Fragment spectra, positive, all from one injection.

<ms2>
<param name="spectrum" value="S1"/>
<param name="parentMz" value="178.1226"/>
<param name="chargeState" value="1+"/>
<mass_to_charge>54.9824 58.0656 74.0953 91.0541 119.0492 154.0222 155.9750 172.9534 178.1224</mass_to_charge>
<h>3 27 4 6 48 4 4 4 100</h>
<assignment>"" "C3H8N+" "" "C7H7+ loss of C4H9NO" "C8H7O+ loss of C3H9N" "" "" "" "precursor"</assignment>
</ms2>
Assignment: The ion is C11H16NO+. (p = 1.00). Retention time: 104 s.
Possible structures for C11H16NO [M]+ (probability): (3-formylphenyl)methyl-trimethylazanium, C[N+](C)(C)Cc1cccc(C=O)c1, p=0.18; (2-formylphenyl)methyl-trimethylazanium, C[N+](C)(C)Cc1ccccc1C=O, p=0.18; trimethyl(phenacyl)azanium, C[N+](C)(C)CC(=O)c1ccccc1, p=0.16; (4-formylphenyl)methyl-trimethylazanium, C[N+](C)(C)Cc1ccc(C=O)cc1, p=0.04; something else, p=0.44

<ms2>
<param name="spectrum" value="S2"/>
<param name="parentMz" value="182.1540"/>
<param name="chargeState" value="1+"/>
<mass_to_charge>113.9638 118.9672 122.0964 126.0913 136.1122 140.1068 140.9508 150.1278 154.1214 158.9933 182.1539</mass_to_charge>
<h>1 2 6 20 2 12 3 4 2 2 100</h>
<assignment>"" "" "C8H12N+ loss of C3H8O" "C7H12NO+ loss of C4H8" "C9H14N+ loss of C2H6O" "C8H14NO+ loss of C3H6" "" "C10H16N+ loss of CH4O" "" "" "precursor"</assignment>
</ms2>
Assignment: The ion is C11H20NO+. (p = 1.00). Retention time: 125 s.

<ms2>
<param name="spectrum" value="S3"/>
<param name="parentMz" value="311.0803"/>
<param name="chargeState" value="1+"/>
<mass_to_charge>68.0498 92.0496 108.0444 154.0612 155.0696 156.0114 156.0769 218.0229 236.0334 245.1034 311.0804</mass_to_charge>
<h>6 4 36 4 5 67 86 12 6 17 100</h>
<assignment>"" "C6H6N+" "C6H6NO+" "C6H8N3O2+" "C8H11O3+" "C6H6NO2S+" "C6H10N3O2+" "C6H8N3O4S+ loss of C6H7N" "" "C12H13N4O2+ loss of H2O2S" "precursor"</assignment>
</ms2>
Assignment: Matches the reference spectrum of Sulfadimethoxine. Formula C12H14N4O4S, ion [M+H]+, structure COc1cc(NS(=O)(=O)c2ccc(N)cc2)nc(OC)n1. (Benzenoids > Benzene and substituted derivatives). Retention time: 129 s.

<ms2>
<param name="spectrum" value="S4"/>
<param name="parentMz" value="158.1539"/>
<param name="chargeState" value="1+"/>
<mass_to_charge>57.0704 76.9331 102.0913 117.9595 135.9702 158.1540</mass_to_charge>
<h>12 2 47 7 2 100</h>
<assignment>"C4H9+" "" "C5H12NO+ loss of C4H8" "" "" "precursor"</assignment>
</ms2>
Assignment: C9H20NO+; most likely C9H19NO as [M+H]+. No structure assigned. (p = 0.97). Retention time: 138 s.

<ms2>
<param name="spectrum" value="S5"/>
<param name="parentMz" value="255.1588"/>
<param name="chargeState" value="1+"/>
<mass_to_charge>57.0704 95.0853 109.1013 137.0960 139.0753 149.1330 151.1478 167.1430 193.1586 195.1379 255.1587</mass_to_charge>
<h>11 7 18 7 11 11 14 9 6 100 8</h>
<assignment>"C4H9+" "C7H11+" "C8H13+" "C9H13O+" "C8H11O2+" "C11H17+" "C11H19+" "C11H19O+ loss of C3H4O3" "C13H21O+ loss of CH2O3" "C12H19O2+ loss of C2H4O2" "precursor"</assignment>
</ms2>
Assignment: The ion is C14H23O4+. (p = 0.99). Retention time: 139 s.

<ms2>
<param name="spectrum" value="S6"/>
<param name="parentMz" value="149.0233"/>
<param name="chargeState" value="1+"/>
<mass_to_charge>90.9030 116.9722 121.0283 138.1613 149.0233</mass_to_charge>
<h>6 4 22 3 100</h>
<assignment>"" "" "C7H5O2+ loss of CO" "" "precursor"</assignment>
</ms2>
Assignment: The ion is C8H5O3+. (p = 0.97). Retention time: 143 s.

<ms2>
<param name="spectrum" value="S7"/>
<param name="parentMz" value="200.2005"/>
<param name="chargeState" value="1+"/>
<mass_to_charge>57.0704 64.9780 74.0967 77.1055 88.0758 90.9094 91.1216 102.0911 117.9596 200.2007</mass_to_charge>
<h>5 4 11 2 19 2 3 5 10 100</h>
<assignment>"C4H9+" "" "C4H12N+" "" "C4H10NO+" "" "" "C5H12NO+ loss of C7H14" "" "precursor"</assignment>
</ms2>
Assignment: C12H26NO+; most likely C12H25NO as [M+H]+. No structure assigned. (p = 0.97). Retention time: 150 s.
Possible structures for C12H25NO [M+H]+ (probability): Dodecanamide, CCCCCCCCCCCC(N)=O, p=0.27; 4-octylmorpholine, CCCCCCCCN1CCOCC1, p=0.06; something else, p=0.67

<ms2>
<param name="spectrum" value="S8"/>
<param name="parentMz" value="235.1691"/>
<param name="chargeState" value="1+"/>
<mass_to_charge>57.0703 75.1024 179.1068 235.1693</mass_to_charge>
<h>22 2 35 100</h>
<assignment>"C4H9+" "" "C11H15O2+ loss of C4H8" "precursor"</assignment>
</ms2>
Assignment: C15H23O2+; most likely C15H22O2 as [M+H]+. No structure assigned. (p = 0.93). Retention time: 152 s.
Possible structures for C15H22O2 [M+H]+ (probability): 3,5-Ditert-butyl-4-hydroxybenzaldehyde, CC(C)(C)c1cc(C=O)cc(C(C)(C)C)c1O, p=0.37; butan-2-yl 4-tert-butylbenzoate, CCC(C)OC(=O)c1ccc(C(C)(C)C)cc1, p=0.07; 3,5-Di-tert-butylsalicylaldehyde, CC(C)(C)c1cc(C=O)c(O)c(C(C)(C)C)c1, p=0.05; 2-methylpropyl 4-butylbenzoate, CCCCc1ccc(C(=O)OCC(C)C)cc1, p=0.05; something else, p=0.46

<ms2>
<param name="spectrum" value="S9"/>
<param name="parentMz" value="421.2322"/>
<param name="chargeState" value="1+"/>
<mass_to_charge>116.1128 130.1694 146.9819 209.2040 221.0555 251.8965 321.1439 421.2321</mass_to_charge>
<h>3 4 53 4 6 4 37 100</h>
<assignment>"" "" "C2H5NaO4P+" "" "C6H15NaO5P+" "" "C12H27NaO6P+" "precursor"</assignment>
</ms2>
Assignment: C18H39NaO7P+; most likely C18H39O7P as [M+Na]+. No structure assigned. Likely class: Organic phosphoric acids and derivatives. (p = 0.98). Retention time: 155 s.

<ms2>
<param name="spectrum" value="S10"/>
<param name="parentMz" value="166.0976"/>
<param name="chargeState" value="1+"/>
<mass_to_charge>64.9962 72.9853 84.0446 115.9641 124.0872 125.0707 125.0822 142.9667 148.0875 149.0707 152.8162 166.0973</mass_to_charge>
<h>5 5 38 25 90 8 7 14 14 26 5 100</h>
<assignment>"" "" "C4H6NO+ loss of C4H6N2" "" "C6H10N3+ loss of C2H2O" "C6H9N2O+ loss of C2H3N" "" "" "C8H10N3+ loss of H2O" "C8H9N2O+ loss of NH3" "" "precursor"</assignment>
</ms2>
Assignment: The ion is C8H12N3O+. (p = 1.00). Retention time: 342 s.

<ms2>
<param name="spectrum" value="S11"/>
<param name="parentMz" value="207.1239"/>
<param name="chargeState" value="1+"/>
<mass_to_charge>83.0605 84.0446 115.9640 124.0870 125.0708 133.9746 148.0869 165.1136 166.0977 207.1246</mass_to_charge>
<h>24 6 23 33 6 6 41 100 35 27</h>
<assignment>"C4H7N2+" "C4H6NO+" "" "C6H10N3+ loss of C4H5NO" "C6H9N2O+ loss of C4H6N2" "" "C8H10N3+ loss of C2H5NO" "C8H13N4+ loss of C2H2O" "C8H12N3O+ loss of C2H3N" "precursor"</assignment>
</ms2>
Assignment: The ion is C10H15N4O+. (p = 0.95). Retention time: 345 s.

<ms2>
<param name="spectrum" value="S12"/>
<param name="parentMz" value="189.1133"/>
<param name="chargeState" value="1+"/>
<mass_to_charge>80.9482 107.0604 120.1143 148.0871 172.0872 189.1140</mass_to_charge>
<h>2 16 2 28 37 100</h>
<assignment>"" "C6H7N2+ loss of C4H6N2" "" "C8H10N3+ loss of C2H3N" "C10H10N3+ loss of NH3" "precursor"</assignment>
</ms2>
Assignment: The ion is C10H13N4+. (p = 0.99). Retention time: 347 s.

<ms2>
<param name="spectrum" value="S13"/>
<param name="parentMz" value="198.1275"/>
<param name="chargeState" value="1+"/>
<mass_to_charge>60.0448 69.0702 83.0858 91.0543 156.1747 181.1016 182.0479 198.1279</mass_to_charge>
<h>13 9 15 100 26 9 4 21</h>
<assignment>"" "C5H9+" "C6H11+" "C7H7+" "" "C14H13+ loss of NH3" "" "precursor"</assignment>
</ms2>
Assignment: The ion is C14H16N+. Likely class: Benzene and substituted derivatives. (p = 1.00). Retention time: 348 s.

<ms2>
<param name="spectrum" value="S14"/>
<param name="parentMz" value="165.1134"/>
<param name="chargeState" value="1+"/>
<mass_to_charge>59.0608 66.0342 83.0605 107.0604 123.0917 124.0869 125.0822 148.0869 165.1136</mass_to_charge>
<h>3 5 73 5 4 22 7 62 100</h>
<assignment>"C2H7N2+" "C4H4N+ loss of C4H9N3" "C4H7N2+ loss of C4H6N2" "C6H7N2+ loss of C2H6N2" "C7H11N2+ loss of CH2N2" "C6H10N3+ loss of C2H3N" "C5H9N4+ loss of C3H4" "C8H10N3+ loss of NH3" "precursor"</assignment>
</ms2>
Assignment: The ion is C8H13N4+. (p = 1.00). Retention time: 350 s.

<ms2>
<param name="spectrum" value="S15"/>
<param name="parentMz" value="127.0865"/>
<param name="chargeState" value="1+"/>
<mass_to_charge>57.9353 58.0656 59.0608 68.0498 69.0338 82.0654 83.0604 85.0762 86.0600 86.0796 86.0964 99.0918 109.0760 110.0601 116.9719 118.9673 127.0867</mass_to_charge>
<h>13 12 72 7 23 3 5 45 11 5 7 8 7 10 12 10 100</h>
<assignment>"" "C3H8N+ loss of C3H3NO" "C2H7N2+ loss of C4H4O" "C4H6N+ loss of C2H5NO" "C4H5O+ loss of C2H6N2" "C5H8N+ loss of CH3NO" "C4H7N2+ loss of C2H4O" "C4H9N2+ loss of C2H2O" "C4H8NO+ loss of C2H3N" "" "" "C5H11N2+ loss of CO" "C6H9N2+ loss of H2O" "C6H8NO+ loss of NH3" "" "" "precursor"</assignment>
</ms2>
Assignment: C6H11N2O+; most likely C6H10N2O as [M+H]+. No structure assigned. (p = 0.90). Retention time: 351 s.
Possible structures for C6H10N2O [M+H]+ (probability): 2,4-dimethyl-4,5-dihydro-1H-pyrimidin-6-one, CC1=NC(C)CC(=O)N1, p=0.13; 2-methyl-1,4,5,6-tetrahydro-1,3-diazepin-7-one, CC1=NCCCC(=O)N1, p=0.06; something else, p=0.81

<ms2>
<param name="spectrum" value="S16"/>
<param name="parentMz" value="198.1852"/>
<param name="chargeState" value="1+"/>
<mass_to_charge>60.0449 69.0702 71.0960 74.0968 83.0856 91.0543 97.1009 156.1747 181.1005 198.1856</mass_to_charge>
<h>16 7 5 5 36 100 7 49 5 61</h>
<assignment>"C2H6NO+" "C5H9+" "" "C4H12N+" "C6H11+" "C7H7+" "C7H13+" "C10H22N+ loss of C2H2O" "" "precursor"</assignment>
</ms2>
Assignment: C12H24NO+; most likely C12H23NO as [M+H]+. No structure assigned. (p = 0.86). Retention time: 353 s.

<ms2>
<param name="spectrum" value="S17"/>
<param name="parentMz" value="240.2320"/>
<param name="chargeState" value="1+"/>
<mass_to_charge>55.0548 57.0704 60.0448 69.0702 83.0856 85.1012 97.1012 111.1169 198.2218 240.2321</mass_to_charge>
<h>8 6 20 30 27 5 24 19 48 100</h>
<assignment>"C4H7+" "C4H9+" "C2H6NO+" "C5H9+" "C6H11+" "C6H13+" "C7H13+" "C8H15+" "C13H28N+ loss of C2H2O" "precursor"</assignment>
</ms2>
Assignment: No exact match. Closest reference: N-(10-hydroxy-10-methylundecyl)acetamide, CC(=O)NCCCCCCCCCC(C)(C)O ([M+H-H2O]+ 226.2165), shifted by +14.0157 (+CH2). 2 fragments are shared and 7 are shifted. That gives C15H30NO+. Reads as one more CH2 (methylated form or homolog). The scaffold is a hypothesis. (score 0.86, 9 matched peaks). Retention time: 353 s.

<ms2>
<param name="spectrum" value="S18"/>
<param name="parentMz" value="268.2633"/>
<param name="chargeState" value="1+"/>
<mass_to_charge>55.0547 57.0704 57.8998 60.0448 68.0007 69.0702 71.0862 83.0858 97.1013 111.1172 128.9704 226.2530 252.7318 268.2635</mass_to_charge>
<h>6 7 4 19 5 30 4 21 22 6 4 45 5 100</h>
<assignment>"C4H7+" "C4H9+" "" "C2H6NO+" "" "C5H9+" "C5H11+" "C6H11+" "C7H13+" "C8H15+" "" "C15H32N+ loss of C2H2O" "" "precursor"</assignment>
</ms2>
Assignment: The ion is C17H34NO+. (p = 1.00). Retention time: 354 s.

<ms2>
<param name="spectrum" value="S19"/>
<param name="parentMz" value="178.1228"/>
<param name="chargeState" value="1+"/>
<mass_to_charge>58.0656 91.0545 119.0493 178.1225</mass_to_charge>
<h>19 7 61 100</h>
<assignment>"C3H8N+" "C7H7+ loss of C4H9NO" "C8H7O+ loss of C3H9N" "precursor"</assignment>
</ms2>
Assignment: The ion is C11H16NO+. Likely class: Benzene and substituted derivatives. (p = 1.00). Retention time: 585 s.
Possible structures for C11H16NO [M]+ (probability): (3-formylphenyl)methyl-trimethylazanium, C[N+](C)(C)Cc1cccc(C=O)c1, p=0.18; (2-formylphenyl)methyl-trimethylazanium, C[N+](C)(C)Cc1ccccc1C=O, p=0.18; trimethyl(phenacyl)azanium, C[N+](C)(C)CC(=O)c1ccccc1, p=0.16; (4-formylphenyl)methyl-trimethylazanium, C[N+](C)(C)Cc1ccc(C=O)cc1, p=0.04; something else, p=0.44

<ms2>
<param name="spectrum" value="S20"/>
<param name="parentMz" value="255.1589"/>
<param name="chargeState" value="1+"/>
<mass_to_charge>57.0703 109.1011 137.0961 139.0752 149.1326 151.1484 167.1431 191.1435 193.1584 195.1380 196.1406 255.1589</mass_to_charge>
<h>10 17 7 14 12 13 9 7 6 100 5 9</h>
<assignment>"C4H9+" "C8H13+" "C9H13O+" "C8H11O2+" "C11H17+" "C11H19+" "C11H19O+ loss of C3H4O3" "C13H19O+ loss of CH2O2 + H2O" "C13H21O+ loss of CH2O3" "C12H19O2+ loss of C2H4O2" "" "precursor"</assignment>
</ms2>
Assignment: C14H23O4+; most likely C14H22O4 as [M+H]+. No structure assigned. (p = 0.91). Retention time: 619 s.

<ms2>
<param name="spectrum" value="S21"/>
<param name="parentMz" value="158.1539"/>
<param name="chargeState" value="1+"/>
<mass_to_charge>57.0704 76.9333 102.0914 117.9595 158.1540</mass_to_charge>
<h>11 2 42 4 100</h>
<assignment>"C4H9+" "" "C5H12NO+ loss of C4H8" "" "precursor"</assignment>
</ms2>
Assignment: C9H20NO+; most likely C9H19NO as [M+H]+. No structure assigned. (p = 0.98). Retention time: 619 s.

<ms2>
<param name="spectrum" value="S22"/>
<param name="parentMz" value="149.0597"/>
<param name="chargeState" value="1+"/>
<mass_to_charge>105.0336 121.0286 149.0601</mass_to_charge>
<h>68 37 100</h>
<assignment>"C7H5O+ loss of C2H4O" "C7H5O2+ loss of C2H4" "precursor"</assignment>
</ms2>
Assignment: The ion is C9H9O2+. (p = 1.00). Retention time: 629 s.
Possible structures (probability): 2-Hydroxyethyl benzoate, O=C(OCCO)c1ccccc1 as [M+H-H2O]+, p=0.06; Vinyl benzoate, C=COC(=O)c1ccccc1 as [M+H]+, p=0.06; something else, p=0.88

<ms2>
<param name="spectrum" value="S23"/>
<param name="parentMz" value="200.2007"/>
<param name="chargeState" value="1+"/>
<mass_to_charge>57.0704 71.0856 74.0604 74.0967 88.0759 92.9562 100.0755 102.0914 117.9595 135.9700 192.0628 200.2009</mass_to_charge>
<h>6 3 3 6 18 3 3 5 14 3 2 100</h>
<assignment>"C4H9+" "C5H11+" "C3H8NO+" "C4H12N+" "C4H10NO+" "" "C5H10NO+" "C5H12NO+ loss of C7H14" "" "" "" "precursor"</assignment>
</ms2>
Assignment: C12H26NO+; most likely C12H25NO as [M+H]+. No structure assigned. Likely class: Fatty Acyls. (p = 0.99). Retention time: 630 s.
Possible structures for C12H25NO [M+H]+ (probability): N,N-diethyloctanamide, CCCCCCCC(=O)N(CC)CC, p=0.09; Dodecanamide, CCCCCCCCCCCC(N)=O, p=0.07; something else, p=0.84

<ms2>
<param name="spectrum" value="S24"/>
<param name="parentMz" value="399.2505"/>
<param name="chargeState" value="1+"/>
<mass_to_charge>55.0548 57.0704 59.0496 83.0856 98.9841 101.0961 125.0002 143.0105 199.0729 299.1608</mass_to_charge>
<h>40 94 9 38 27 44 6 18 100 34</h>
<assignment>"C4H7+" "C4H9+" "C3H7O+" "C6H11+" "H4O4P+" "C6H13O+" "C2H6O4P+" "C2H8O5P+" "C6H16O5P+" "C12H28O6P+"</assignment>
</ms2>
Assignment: Tri(butoxyethyl)phosphate, CCCCOCCOP(=O)(OCCOCCCC)OCCOCCCC or a close isomer (C18H39O7P, [M+H]+). Likely class: Organic phosphoric acids and derivatives. (p = 0.96). Retention time: 633 s.
Possible structures for C18H39O7P [M+H]+ (probability): Tri(butoxyethyl)phosphate, CCCCOCCOP(=O)(OCCOCCCC)OCCOCCCC, p=0.48; something else, p=0.52

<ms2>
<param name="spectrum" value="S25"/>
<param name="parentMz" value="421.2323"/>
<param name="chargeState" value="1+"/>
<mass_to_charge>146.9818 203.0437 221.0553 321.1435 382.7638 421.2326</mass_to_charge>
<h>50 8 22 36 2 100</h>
<assignment>"C2H5NaO4P+" "C6H13NaO4P+" "C6H15NaO5P+" "C12H27NaO6P+" "" "precursor"</assignment>
</ms2>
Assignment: C18H39NaO7P+; most likely C18H39O7P as [M+Na]+. No structure assigned. Likely class: Organic phosphoric acids and derivatives. (p = 1.00). Retention time: 634 s.
Possible structures for C18H39O7P [M+Na]+ (probability): Tri(butoxyethyl)phosphate, CCCCOCCOP(=O)(OCCOCCCC)OCCOCCCC, p=0.10; something else, p=0.90

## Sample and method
Acquired on: Q Exactive
Study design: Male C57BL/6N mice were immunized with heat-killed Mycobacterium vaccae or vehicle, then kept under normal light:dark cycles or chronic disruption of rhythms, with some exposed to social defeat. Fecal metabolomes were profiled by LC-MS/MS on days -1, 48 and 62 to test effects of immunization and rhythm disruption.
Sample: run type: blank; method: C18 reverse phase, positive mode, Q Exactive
Dataset: ONR Primary - Stool
